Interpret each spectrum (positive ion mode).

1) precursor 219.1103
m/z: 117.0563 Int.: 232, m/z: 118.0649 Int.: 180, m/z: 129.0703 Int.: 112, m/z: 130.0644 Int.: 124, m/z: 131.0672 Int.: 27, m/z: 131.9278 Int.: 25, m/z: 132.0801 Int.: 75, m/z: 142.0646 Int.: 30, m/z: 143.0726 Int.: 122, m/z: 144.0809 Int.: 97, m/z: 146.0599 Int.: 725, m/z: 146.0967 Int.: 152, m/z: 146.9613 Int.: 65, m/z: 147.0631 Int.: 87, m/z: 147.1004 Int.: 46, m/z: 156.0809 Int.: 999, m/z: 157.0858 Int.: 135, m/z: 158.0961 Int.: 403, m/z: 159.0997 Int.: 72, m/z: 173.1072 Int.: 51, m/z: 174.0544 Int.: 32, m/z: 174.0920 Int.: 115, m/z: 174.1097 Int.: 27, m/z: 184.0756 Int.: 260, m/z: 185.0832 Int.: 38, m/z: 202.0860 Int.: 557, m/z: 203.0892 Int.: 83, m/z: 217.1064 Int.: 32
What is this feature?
Ion C12H15N2O2+, likely [M+H]+ of C12H14N2O2; structure open. tR 4.0 min.
Peaks: 202.0860: C12H12NO2+ (loss of NH3); 184.0756: C12H10NO+ (loss of H2O + NH3); 174.0920: C11H12NO+ (loss of CH3NO); 173.1072: C11H13N2+ (loss of CH2O2); 158.0961: C11H12N+ (loss of CH3NO2); 156.0809: C11H10N+ (loss of CH5NO2); 146.0967: C10H12N+ (loss of C2H3NO2); 146.0599: C9H8NO+ (loss of C3H7NO); 144.0809: C10H10N+ (loss of C2H5NO2); 143.0726: C10H9N+•; 132.0801: C9H10N+ (loss of C3H5NO2); 130.0644: C9H8N+ (loss of C3H7NO2); 129.0703: C10H9+ (loss of C2H6N2O2); 118.0649: C8H8N+; 117.0563: C8H7N+•

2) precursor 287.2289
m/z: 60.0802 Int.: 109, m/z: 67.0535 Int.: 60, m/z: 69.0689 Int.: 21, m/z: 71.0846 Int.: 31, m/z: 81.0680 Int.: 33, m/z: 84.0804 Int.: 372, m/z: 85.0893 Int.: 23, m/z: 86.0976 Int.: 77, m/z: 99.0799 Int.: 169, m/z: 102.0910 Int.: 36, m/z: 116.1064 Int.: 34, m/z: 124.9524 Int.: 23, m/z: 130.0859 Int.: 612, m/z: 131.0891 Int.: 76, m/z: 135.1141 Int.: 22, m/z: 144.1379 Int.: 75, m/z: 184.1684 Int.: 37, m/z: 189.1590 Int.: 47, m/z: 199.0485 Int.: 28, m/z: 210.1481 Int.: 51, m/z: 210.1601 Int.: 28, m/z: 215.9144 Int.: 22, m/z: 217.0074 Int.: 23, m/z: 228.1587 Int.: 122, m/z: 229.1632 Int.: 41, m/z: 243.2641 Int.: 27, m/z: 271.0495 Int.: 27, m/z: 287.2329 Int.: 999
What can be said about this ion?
Ion formula C15H31N2O3+; adduct and structure open. Class: Carboxylic acids and derivatives. tR 4.9 min.
Chance of each structure for C15H31N2O3 [M]+: CCCCCC(=O)NC(CCCC[N+](C)(C)C)C(=O)O (in silico): 0.12; none of these: 0.88
Peaks: 287.2329: C15H31N2O3+ (precursor); 228.1587: C12H22NO3+ (loss of C3H9N); 210.1481: C12H20NO2+ (loss of C3H11NO); 189.1590: C9H21N2O2+ (loss of C6H10O); 184.1684: C11H22NO+; 144.1379: C8H18NO+; 130.0859: C6H12NO2+; 116.1064: C6H14NO+; 102.0910: C5H12NO+; 99.0799: C6H11O+; 84.0804: C5H10N+; 71.0846: C5H11+; 67.0535: C5H7+; 60.0802: C3H10N+

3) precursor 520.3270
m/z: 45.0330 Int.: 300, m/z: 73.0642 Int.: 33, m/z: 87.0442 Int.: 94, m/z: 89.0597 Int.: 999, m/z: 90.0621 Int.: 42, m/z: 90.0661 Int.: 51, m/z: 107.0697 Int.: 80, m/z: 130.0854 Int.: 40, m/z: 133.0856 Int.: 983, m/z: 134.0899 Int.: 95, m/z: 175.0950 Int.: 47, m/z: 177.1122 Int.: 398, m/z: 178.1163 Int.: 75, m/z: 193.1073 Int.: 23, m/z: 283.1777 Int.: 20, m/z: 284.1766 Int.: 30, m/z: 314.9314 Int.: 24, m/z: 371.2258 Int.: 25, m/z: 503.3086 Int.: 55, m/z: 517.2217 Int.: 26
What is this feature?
[M+NH4]+ of C22H46O12: undecaethylene glycol, OCCOCCOCCOCCOCCOCCOCCOCCOCCOCCOCCO. Class: Organooxygen compounds. tR 5.7 min.
Chance of each structure for C22H46O12 [M+NH4]+: undecaethylene glycol, OCCOCCOCCOCCOCCOCCOCCOCCOCCOCCOCCO: 0.93; none of these: 0.07
Peaks: 503.3086: C22H47O12+ (loss of NH3); 177.1122: C8H17O4+; 133.0856: C6H13O3+; 107.0697: C4H11O3+; 89.0597: C4H9O2+; 87.0442: C4H7O2+; 45.0330: C2H5O+

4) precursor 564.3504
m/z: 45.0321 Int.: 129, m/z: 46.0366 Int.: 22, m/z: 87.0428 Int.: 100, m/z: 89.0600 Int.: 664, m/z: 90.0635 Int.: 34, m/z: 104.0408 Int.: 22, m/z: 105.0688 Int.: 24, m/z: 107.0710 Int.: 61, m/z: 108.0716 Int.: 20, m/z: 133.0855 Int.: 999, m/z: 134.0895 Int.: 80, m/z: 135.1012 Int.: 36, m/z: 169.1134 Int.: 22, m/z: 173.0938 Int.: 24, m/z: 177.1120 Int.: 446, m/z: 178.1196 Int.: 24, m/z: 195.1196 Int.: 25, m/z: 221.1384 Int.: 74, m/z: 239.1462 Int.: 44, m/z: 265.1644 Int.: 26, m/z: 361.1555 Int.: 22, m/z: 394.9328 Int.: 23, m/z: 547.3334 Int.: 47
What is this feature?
[M+NH4]+ of C24H50O13: dodecaethylene glycol, OCCOCCOCCOCCOCCOCCOCCOCCOCCOCCOCCOCCO. Class: Organooxygen compounds. tR 5.8 min.
Chance of each structure for C24H50O13 [M+NH4]+: dodecaethylene glycol, OCCOCCOCCOCCOCCOCCOCCOCCOCCOCCOCCOCCO: 0.93; none of these: 0.07
Peaks: 547.3334: C24H51O13+ (loss of NH3); 221.1384: C10H21O5+; 177.1120: C8H17O4+; 133.0855: C6H13O3+; 107.0710: C4H11O3+; 89.0600: C4H9O2+

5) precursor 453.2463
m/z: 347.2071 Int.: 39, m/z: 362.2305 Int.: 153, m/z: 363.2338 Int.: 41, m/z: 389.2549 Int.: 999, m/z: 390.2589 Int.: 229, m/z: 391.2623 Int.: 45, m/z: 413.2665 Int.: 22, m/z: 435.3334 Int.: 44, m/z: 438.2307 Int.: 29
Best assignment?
Unknown. tR 5.8 min.

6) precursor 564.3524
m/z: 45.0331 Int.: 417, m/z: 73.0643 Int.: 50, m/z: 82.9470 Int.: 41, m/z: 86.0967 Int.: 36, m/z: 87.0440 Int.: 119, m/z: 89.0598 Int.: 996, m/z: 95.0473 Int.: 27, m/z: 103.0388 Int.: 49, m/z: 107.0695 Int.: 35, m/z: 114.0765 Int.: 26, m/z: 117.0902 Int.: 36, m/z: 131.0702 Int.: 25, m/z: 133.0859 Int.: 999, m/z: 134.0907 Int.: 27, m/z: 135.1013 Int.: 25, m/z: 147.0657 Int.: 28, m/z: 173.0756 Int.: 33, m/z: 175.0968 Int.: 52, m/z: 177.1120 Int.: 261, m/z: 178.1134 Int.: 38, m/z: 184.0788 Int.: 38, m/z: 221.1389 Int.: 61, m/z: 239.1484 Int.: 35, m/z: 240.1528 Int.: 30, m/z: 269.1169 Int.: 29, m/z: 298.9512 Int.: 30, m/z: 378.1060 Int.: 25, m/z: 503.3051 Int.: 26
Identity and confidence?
[M+NH4]+ of C24H50O13: dodecaethylene glycol, OCCOCCOCCOCCOCCOCCOCCOCCOCCOCCOCCOCCO. Class: Organooxygen compounds. tR 5.9 min.
Chance of each structure for C24H50O13 [M+NH4]+: dodecaethylene glycol, OCCOCCOCCOCCOCCOCCOCCOCCOCCOCCOCCOCCO: 0.93; none of these: 0.07
Peaks: 221.1389: C10H21O5+; 177.1120: C8H17O4+; 175.0968: C8H15O4+; 133.0859: C6H13O3+; 103.0388: C4H7O3+; 89.0598: C4H9O2+; 87.0440: C4H7O2+; 73.0643: C4H9O+; 45.0331: C2H5O+

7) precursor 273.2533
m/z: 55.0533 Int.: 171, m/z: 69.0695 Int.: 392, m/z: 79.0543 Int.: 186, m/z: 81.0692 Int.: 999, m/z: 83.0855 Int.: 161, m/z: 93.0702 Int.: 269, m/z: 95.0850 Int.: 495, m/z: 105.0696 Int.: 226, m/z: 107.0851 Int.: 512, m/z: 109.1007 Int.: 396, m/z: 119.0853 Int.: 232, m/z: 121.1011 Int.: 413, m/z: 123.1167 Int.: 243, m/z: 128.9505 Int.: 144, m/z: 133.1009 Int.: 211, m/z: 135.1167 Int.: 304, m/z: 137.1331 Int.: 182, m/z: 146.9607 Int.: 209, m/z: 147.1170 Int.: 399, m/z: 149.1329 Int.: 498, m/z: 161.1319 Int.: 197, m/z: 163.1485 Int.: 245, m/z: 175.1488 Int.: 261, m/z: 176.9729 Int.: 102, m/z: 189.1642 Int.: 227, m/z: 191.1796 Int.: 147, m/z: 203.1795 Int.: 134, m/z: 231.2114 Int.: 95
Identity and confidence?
Ion formula C20H33+; adduct and structure open. tR 7.1 min.
Peaks: 231.2114: C17H27+ (loss of C3H6); 203.1795: C15H23+ (loss of C5H10); 191.1796: C14H23+ (loss of C6H10); 189.1642: C14H21+ (loss of C6H12); 175.1488: C13H19+ (loss of C7H14); 163.1485: C12H19+; 161.1319: C12H17+; 149.1329: C11H17+; 147.1170: C11H15+; 137.1331: C10H17+; 135.1167: C10H15+; 133.1009: C10H13+; 123.1167: C9H15+; 121.1011: C9H13+; 119.0853: C9H11+; 109.1007: C8H13+; 107.0851: C8H11+; 105.0696: C8H9+; 95.0850: C7H11+; 93.0702: C7H9+; 83.0855: C6H11+; 81.0692: C6H9+; 79.0543: C6H7+; 69.0695: C5H9+; 55.0533: C4H7+

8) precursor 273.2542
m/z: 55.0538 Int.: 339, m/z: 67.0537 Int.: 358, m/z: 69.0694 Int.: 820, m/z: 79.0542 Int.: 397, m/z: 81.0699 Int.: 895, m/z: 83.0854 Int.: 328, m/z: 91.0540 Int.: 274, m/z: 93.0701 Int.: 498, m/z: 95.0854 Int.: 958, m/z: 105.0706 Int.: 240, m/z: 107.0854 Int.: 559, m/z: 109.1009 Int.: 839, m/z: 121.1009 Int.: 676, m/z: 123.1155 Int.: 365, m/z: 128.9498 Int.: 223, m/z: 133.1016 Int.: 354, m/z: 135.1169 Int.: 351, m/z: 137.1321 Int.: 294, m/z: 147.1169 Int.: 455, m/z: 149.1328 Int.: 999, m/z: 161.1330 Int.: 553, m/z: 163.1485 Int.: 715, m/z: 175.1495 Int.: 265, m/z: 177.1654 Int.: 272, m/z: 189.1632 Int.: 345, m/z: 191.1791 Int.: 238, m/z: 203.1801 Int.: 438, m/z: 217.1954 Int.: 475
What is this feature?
Ion formula C20H33+; adduct and structure open. tR 7.1 min.
Peaks: 217.1954: C16H25+ (loss of C4H8); 203.1801: C15H23+ (loss of C5H10); 191.1791: C14H23+ (loss of C6H10); 189.1632: C14H21+ (loss of C6H12); 163.1485: C12H19+; 161.1330: C12H17+; 149.1328: C11H17+; 147.1169: C11H15+; 137.1321: C10H17+; 135.1169: C10H15+; 133.1016: C10H13+; 121.1009: C9H13+; 109.1009: C8H13+; 107.0854: C8H11+; 105.0706: C8H9+; 95.0854: C7H11+; 93.0701: C7H9+; 91.0540: C7H7+; 83.0854: C6H11+; 81.0699: C6H9+; 79.0542: C6H7+; 69.0694: C5H9+; 67.0537: C5H7+; 55.0538: C4H7+

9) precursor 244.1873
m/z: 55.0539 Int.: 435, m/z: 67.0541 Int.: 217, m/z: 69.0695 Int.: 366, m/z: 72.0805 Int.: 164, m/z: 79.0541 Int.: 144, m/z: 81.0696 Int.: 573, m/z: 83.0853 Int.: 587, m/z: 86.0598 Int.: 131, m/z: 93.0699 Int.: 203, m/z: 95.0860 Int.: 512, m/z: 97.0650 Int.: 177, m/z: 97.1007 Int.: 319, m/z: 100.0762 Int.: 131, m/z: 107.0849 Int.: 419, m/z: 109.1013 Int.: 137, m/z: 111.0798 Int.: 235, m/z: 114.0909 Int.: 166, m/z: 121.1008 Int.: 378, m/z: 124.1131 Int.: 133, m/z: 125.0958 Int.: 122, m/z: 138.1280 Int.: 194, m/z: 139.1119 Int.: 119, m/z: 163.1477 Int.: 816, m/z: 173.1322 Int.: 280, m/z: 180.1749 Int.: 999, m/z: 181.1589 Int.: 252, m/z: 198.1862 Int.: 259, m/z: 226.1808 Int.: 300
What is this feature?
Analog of Brassylic acid (O=C(O)CCCCCCCCCCCC(=O)O); mass difference -0.9840, +HN -O. That gives C13H25NO3 ([M+H]+). Likely change: O replaced by NH (such as acid to amide). The scaffold is a hypothesis. tR 7.2 min.
Peaks: 226.1808: C13H24NO2+ (loss of H2O); 198.1862: C12H24NO+ (loss of CH2O2); 181.1589: C12H21O+ (loss of CH5NO2); 180.1749: C12H22N+ (loss of CH2O2 + H2O); 173.1322: C13H17+ (loss of H9NO3); 163.1477: C12H19+ (loss of CH7NO3); 139.1119: C9H15O+; 138.1280: C9H16N+; 125.0958: C8H13O+; 121.1008: C9H13+; 114.0909: C6H12NO+; 111.0798: C7H11O+; 109.1013: C8H13+; 107.0849: C8H11+; 100.0762: C5H10NO+; 97.1007: C7H13+; 97.0650: C6H9O+; 95.0860: C7H11+; 93.0699: C7H9+; 83.0853: C6H11+; 81.0696: C6H9+; 79.0541: C6H7+; 72.0805: C4H10N+; 69.0695: C5H9+; 67.0541: C5H7+; 55.0539: C4H7+

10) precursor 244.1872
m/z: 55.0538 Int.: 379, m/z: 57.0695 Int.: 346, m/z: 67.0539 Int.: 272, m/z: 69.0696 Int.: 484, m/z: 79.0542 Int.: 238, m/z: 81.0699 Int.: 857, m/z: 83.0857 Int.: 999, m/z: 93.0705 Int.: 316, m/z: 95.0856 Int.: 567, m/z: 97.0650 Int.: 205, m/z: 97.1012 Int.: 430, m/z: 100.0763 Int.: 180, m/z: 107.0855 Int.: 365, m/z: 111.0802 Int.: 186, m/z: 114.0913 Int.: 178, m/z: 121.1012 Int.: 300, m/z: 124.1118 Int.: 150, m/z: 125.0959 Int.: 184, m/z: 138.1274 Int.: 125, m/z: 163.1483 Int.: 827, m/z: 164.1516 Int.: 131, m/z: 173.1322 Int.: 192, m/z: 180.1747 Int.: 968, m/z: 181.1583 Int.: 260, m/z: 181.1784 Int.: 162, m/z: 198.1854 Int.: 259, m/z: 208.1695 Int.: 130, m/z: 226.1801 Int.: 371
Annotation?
Level 3: related to the [M+H]+ ion of Brassylic acid, O=C(O)CCCCCCCCCCCC(=O)O, with +HN -O (-0.9840 Da). Likely C13H25NO3, observed as [M+H]+. Reads as O replaced by NH (such as acid to amide). The formula is firmer than the structure. tR 7.2 min.
Peaks: 226.1801: C13H24NO2+ (loss of H2O); 208.1695: C13H22NO+ (loss of 2 H2O); 198.1854: C12H24NO+ (loss of CH2O2); 181.1583: C12H21O+ (loss of CH5NO2); 180.1747: C12H22N+ (loss of CH2O2 + H2O); 173.1322: C13H17+ (loss of H9NO3); 163.1483: C12H19+ (loss of CH7NO3); 138.1274: C9H16N+; 125.0959: C8H13O+; 124.1118: C8H14N+; 121.1012: C9H13+; 114.0913: C6H12NO+; 111.0802: C7H11O+; 107.0855: C8H11+; 100.0763: C5H10NO+; 97.1012: C7H13+; 97.0650: C6H9O+; 95.0856: C7H11+; 93.0705: C7H9+; 83.0857: C6H11+; 81.0699: C6H9+; 79.0542: C6H7+; 69.0696: C5H9+; 67.0539: C5H7+; 57.0695: C4H9+; 55.0538: C4H7+

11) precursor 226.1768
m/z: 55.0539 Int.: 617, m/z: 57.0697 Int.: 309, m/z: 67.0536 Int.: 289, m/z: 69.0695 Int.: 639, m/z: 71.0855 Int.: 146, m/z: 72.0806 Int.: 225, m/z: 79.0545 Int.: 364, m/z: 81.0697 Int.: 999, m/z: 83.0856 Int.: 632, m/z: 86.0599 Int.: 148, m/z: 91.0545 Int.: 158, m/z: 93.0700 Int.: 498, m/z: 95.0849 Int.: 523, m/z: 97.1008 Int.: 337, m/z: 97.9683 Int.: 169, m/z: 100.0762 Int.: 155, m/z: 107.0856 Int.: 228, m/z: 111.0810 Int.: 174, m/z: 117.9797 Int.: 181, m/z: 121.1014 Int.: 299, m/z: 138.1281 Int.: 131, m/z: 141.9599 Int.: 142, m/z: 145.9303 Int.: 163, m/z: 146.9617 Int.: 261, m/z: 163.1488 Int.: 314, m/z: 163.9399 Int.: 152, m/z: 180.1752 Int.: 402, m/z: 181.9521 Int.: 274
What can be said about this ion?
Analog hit: FA 13:1;O2 | [M+H-H2O]+ | delta -0.9840 | +HN -O. Ion formula C13H24NO2+. The formula is firmer than the structure. May be an in-source fragment of scan 10. tR 7.3 min.
Peaks: 180.1752: C12H22N+ (loss of CH2O2); 163.1488: C12H19+ (loss of CH5NO2); 138.1281: C9H16N+ (loss of C4H8O2); 121.1014: C9H13+; 111.0810: C7H11O+; 107.0856: C8H11+; 100.0762: C5H10NO+; 97.1008: C7H13+; 95.0849: C7H11+; 93.0700: C7H9+; 83.0856: C6H11+; 81.0697: C6H9+; 79.0545: C6H7+; 72.0806: C4H10N+; 71.0855: C5H11+; 69.0695: C5H9+; 67.0536: C5H7+; 57.0697: C4H9+; 55.0539: C4H7+

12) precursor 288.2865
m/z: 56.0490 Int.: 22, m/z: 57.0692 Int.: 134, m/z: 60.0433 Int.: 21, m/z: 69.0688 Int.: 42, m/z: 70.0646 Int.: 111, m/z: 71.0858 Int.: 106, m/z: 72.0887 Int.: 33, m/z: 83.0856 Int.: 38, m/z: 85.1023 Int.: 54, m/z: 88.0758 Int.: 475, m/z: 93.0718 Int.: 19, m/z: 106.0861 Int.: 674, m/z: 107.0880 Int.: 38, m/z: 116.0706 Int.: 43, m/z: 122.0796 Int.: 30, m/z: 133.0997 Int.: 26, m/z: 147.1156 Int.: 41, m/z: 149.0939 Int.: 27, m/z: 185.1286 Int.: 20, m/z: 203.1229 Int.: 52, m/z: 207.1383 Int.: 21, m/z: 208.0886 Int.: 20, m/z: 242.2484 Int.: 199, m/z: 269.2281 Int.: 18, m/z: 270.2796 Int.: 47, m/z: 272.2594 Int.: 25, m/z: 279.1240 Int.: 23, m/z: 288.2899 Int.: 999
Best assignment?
Ion formula C17H38NO2+; adduct and structure open. tR 7.5 min.
Peaks: 288.2899: C17H38NO2+ (precursor); 270.2796: C17H36NO+ (loss of H2O); 242.2484: C15H32NO+ (loss of C2H6O); 83.0856: C6H11+; 71.0858: C5H11+; 57.0692: C4H9+

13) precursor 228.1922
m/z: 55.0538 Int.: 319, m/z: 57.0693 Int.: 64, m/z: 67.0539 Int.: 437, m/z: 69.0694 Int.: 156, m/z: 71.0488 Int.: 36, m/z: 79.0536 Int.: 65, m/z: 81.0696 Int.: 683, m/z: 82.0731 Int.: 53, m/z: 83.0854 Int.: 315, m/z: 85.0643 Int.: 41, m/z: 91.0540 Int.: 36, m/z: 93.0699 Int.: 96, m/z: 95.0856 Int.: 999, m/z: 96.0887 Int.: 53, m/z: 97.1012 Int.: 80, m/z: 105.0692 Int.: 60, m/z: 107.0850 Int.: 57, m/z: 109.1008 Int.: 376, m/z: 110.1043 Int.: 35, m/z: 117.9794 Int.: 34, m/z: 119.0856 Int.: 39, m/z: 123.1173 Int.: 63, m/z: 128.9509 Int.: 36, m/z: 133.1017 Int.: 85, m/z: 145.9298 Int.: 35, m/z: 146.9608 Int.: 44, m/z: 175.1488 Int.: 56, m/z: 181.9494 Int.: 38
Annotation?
Ion formula C13H26NO2+; adduct and structure open. tR 7.7 min.
Peaks: 175.1488: C13H19+ (loss of 2 H2O + NH3); 133.1017: C10H13+ (loss of C3H13NO2); 123.1173: C9H15+; 109.1008: C8H13+; 107.0850: C8H11+; 105.0692: C8H9+; 97.1012: C7H13+; 95.0856: C7H11+; 93.0699: C7H9+; 85.0643: C5H9O+; 83.0854: C6H11+; 81.0696: C6H9+; 79.0536: C6H7+; 69.0694: C5H9+; 67.0539: C5H7+; 57.0693: C4H9+; 55.0538: C4H7+

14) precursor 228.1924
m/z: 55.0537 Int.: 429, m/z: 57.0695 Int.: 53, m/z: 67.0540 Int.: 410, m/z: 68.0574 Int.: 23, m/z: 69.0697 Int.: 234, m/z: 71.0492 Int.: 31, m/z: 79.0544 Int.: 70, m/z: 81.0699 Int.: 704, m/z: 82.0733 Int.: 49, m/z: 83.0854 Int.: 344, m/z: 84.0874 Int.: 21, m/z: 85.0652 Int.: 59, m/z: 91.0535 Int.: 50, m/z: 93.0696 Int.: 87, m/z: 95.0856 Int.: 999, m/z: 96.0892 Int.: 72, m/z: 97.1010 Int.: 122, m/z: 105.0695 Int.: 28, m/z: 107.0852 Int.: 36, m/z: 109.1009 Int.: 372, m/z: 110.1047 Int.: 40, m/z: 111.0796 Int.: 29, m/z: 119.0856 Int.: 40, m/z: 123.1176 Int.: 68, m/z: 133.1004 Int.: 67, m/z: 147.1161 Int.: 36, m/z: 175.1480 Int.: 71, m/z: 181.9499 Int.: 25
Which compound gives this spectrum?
Ion formula C13H26NO2+; adduct and structure open. tR 7.7 min.
Peaks: 175.1480: C13H19+ (loss of 2 H2O + NH3); 133.1004: C10H13+ (loss of C3H13NO2); 123.1176: C9H15+; 109.1009: C8H13+; 97.1010: C7H13+; 95.0856: C7H11+; 93.0696: C7H9+; 91.0535: C7H7+; 85.0652: C5H9O+; 83.0854: C6H11+; 81.0699: C6H9+; 79.0544: C6H7+; 69.0697: C5H9+; 67.0540: C5H7+; 57.0695: C4H9+; 55.0537: C4H7+

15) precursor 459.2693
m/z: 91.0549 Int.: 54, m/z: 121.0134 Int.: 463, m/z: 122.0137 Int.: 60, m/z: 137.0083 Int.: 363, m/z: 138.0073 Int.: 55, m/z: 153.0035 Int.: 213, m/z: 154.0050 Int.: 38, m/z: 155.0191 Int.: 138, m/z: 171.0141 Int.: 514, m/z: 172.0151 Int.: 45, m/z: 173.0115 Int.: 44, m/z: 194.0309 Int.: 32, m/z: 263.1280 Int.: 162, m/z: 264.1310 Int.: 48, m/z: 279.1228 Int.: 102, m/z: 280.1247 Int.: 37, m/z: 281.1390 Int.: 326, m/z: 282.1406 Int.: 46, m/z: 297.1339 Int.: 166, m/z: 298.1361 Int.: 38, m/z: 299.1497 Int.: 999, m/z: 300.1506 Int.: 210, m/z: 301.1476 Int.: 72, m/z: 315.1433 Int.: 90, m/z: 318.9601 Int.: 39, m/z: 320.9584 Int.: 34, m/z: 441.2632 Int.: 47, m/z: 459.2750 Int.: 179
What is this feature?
No confident match or formula. tR 8.2 min.

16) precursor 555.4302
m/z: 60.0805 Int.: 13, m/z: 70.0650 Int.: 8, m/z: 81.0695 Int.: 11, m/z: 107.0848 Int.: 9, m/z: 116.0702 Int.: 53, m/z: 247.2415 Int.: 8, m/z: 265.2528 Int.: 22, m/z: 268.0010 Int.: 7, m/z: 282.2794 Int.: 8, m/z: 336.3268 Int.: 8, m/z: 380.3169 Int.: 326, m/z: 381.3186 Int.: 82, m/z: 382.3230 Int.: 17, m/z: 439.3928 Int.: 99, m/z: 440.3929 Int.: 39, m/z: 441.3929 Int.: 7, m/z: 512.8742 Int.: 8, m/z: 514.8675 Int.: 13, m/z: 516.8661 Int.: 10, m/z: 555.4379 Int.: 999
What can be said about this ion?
Ion formula C31H59N2O6+; adduct and structure open. tR 8.6 min.
Peaks: 555.4379: C31H59N2O6+ (precursor); 380.3169: C23H42NO3+; 265.2528: C18H33O+; 116.0702: C5H10NO2+

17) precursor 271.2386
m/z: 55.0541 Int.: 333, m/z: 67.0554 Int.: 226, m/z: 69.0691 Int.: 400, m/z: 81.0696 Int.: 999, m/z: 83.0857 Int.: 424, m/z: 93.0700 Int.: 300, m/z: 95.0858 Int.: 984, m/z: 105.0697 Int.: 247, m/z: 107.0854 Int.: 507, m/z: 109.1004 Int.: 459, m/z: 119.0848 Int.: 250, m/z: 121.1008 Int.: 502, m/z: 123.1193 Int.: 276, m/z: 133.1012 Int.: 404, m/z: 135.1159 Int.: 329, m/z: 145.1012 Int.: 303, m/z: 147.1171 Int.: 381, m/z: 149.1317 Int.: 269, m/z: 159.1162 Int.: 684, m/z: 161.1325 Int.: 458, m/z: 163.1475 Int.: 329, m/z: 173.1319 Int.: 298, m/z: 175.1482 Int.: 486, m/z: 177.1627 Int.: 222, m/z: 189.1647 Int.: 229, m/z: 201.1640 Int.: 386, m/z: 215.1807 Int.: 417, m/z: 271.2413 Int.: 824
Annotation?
Ion formula C20H31+; adduct and structure open. tR 8.9 min.
Peaks: 271.2413: C20H31+ (precursor); 201.1640: C15H21+ (loss of C5H10); 189.1647: C14H21+ (loss of C6H10); 177.1627: C13H21+ (loss of C7H10); 175.1482: C13H19+ (loss of C7H12); 173.1319: C13H17+ (loss of C7H14); 163.1475: C12H19+; 161.1325: C12H17+; 159.1162: C12H15+; 149.1317: C11H17+; 147.1171: C11H15+; 145.1012: C11H13+; 135.1159: C10H15+; 133.1012: C10H13+; 121.1008: C9H13+; 119.0848: C9H11+; 109.1004: C8H13+; 107.0854: C8H11+; 105.0697: C8H9+; 95.0858: C7H11+; 93.0700: C7H9+; 83.0857: C6H11+; 81.0696: C6H9+; 69.0691: C5H9+; 55.0541: C4H7+

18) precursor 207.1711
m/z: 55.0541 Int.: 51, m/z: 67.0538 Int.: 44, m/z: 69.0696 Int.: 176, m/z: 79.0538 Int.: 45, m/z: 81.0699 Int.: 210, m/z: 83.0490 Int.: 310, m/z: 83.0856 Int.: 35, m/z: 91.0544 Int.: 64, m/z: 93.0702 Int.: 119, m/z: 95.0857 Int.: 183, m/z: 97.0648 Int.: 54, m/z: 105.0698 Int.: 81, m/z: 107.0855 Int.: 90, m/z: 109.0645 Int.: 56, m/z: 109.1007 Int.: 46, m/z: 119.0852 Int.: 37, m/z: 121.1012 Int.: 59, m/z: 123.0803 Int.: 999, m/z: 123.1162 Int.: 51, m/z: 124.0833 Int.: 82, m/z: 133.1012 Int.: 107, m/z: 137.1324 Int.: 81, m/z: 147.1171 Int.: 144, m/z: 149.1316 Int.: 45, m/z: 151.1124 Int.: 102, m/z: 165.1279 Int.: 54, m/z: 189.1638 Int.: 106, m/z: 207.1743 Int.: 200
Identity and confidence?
Ion formula C14H23O+; adduct and structure open. tR 9.1 min.
Peaks: 207.1743: C14H23O+ (precursor); 189.1638: C14H21+ (loss of H2O); 165.1279: C11H17O+ (loss of C3H6); 151.1124: C10H15O+ (loss of C4H8); 149.1316: C11H17+ (loss of C3H6O); 147.1171: C11H15+ (loss of C3H8O); 137.1324: C10H17+ (loss of C4H6O); 133.1012: C10H13+ (loss of C4H10O); 123.1162: C9H15+ (loss of C5H8O); 123.0803: C8H11O+ (loss of C6H12); 121.1012: C9H13+ (loss of C5H10O); 109.1007: C8H13+ (loss of C6H10O); 109.0645: C7H9O+ (loss of C7H14); 107.0855: C8H11+; 105.0698: C8H9+; 97.0648: C6H9O+; 95.0857: C7H11+; 93.0702: C7H9+; 91.0544: C7H7+; 83.0490: C5H7O+; 81.0699: C6H9+; 79.0538: C6H7+; 69.0696: C5H9+; 67.0538: C5H7+; 55.0541: C4H7+

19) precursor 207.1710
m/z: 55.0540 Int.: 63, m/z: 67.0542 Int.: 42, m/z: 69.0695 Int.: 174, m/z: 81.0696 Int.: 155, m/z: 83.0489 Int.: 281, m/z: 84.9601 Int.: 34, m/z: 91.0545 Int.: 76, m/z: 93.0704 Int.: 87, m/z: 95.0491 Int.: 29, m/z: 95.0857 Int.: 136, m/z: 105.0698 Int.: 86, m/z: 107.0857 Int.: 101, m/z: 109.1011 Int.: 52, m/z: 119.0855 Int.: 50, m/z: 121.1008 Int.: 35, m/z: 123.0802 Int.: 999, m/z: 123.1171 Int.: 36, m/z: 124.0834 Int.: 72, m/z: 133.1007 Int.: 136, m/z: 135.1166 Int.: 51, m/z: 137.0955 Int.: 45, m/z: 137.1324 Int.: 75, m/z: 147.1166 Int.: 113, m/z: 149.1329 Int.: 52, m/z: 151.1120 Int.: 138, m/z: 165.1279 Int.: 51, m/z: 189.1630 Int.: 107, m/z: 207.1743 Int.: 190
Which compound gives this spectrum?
Ion formula C14H23O+; adduct and structure open. tR 9.1 min.
Peaks: 207.1743: C14H23O+ (precursor); 189.1630: C14H21+ (loss of H2O); 165.1279: C11H17O+ (loss of C3H6); 151.1120: C10H15O+ (loss of C4H8); 149.1329: C11H17+ (loss of C3H6O); 147.1166: C11H15+ (loss of C3H8O); 137.1324: C10H17+ (loss of C4H6O); 137.0955: C9H13O+ (loss of C5H10); 135.1166: C10H15+ (loss of C4H8O); 133.1007: C10H13+ (loss of C4H10O); 123.0802: C8H11O+ (loss of C6H12); 119.0855: C9H11+ (loss of C5H12O); 109.1011: C8H13+ (loss of C6H10O); 107.0857: C8H11+; 105.0698: C8H9+; 95.0857: C7H11+; 93.0704: C7H9+; 91.0545: C7H7+; 83.0489: C5H7O+; 81.0696: C6H9+; 69.0695: C5H9+; 67.0542: C5H7+; 55.0540: C4H7+

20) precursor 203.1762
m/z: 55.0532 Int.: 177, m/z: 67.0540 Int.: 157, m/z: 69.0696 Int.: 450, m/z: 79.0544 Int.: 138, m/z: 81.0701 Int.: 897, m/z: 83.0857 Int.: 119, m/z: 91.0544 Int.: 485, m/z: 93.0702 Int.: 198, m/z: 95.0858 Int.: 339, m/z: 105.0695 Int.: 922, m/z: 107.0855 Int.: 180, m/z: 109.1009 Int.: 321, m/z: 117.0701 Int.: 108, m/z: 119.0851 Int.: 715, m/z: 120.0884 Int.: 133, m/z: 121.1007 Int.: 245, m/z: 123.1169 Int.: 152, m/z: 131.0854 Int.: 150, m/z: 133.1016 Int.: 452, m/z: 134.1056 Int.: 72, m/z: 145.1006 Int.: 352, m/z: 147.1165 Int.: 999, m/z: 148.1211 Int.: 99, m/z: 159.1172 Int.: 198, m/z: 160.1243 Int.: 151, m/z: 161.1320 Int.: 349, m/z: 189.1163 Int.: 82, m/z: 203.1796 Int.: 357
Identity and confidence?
Ion formula C15H23+; adduct and structure open. tR 9.1 min.
Peaks: 203.1796: C15H23+ (precursor); 161.1320: C12H17+ (loss of C3H6); 160.1243: C12H16+•; 159.1172: C12H15+ (loss of C3H8); 147.1165: C11H15+ (loss of C4H8); 145.1006: C11H13+ (loss of C4H10); 133.1016: C10H13+ (loss of C5H10); 131.0854: C10H11+ (loss of C5H12); 123.1169: C9H15+ (loss of C6H8); 121.1007: C9H13+ (loss of C6H10); 119.0851: C9H11+ (loss of C6H12); 117.0701: C9H9+ (loss of C6H14); 109.1009: C8H13+ (loss of C7H10); 107.0855: C8H11+ (loss of C7H12); 105.0695: C8H9+ (loss of C7H14); 95.0858: C7H11+; 93.0702: C7H9+; 91.0544: C7H7+; 83.0857: C6H11+; 81.0701: C6H9+; 79.0544: C6H7+; 69.0696: C5H9+; 67.0540: C5H7+; 55.0532: C4H7+

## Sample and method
Organism: Taonia atomaria
Mass spectrometer: LCMS q-Tof
Preparation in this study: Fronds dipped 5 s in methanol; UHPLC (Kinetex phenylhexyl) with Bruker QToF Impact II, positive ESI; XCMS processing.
Study design: Surface metabolome of the brown alga Taonia atomaria was monitored monthly from February to July 2017 at five Mediterranean sites with different trace metal contamination. The study relates surface metabolite profiles to season, site, and environmental parameters such as temperature and copper.
Material: algal surface extract
Extract: methanol, 5 s dip
Title: Taonia atomaria surface metabolome 2017 monitoring
Keywords: Seaweed, Taonia atomaria, Surface metabolome, Epibiosis, LCMS
Accession: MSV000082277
